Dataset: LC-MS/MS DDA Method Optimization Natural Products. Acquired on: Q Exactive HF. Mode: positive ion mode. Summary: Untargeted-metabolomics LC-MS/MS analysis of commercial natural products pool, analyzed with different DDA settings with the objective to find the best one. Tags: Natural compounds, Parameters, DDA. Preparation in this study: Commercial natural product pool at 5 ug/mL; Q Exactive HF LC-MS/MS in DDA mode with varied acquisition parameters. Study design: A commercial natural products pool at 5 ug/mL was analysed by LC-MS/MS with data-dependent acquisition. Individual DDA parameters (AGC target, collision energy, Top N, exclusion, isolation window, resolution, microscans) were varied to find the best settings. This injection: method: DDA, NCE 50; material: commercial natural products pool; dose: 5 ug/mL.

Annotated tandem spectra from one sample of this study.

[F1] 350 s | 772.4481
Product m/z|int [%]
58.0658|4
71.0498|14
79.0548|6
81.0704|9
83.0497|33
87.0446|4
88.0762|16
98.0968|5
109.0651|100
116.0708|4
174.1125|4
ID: Composition C39H66NO14+; not identified further. Class: Organooxygen compounds.
Fragment ions: 174.1125 C8H16NO3+; 116.0708 C5H10NO2+; 109.0651 C7H9O+; 98.0968 C6H12N+; 88.0762 C4H10NO+; 87.0446 C4H7O2+; 83.0497 C5H7O+; 81.0704 C6H9+; 79.0548 C6H7+; 71.0498 C4H7O+

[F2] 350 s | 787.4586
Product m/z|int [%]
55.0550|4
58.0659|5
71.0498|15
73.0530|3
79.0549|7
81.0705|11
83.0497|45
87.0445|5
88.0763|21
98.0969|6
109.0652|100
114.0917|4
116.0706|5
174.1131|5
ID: Composition C39H67N2O14+; not identified further.
Fragment ions: 174.1131 C8H16NO3+; 116.0706 C5H10NO2+; 114.0917 C6H12NO+; 109.0652 C7H9O+; 98.0969 C6H12N+; 88.0763 C4H10NO+; 87.0445 C4H7O2+; 83.0497 C5H7O+; 81.0705 C6H9+; 79.0549 C6H7+; 71.0498 C4H7O+; 58.0659 C3H8N+

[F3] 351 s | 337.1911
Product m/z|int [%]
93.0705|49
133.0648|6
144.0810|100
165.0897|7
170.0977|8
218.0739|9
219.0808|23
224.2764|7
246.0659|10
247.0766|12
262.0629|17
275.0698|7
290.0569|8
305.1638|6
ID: Composition C21H25N2O2+; not identified further.
Fragment ions: 219.0808 C16H11O+; 170.0977 C12H12N+; 144.0810 C10H10N+; 133.0648 C9H9O+; 93.0705 C7H9+
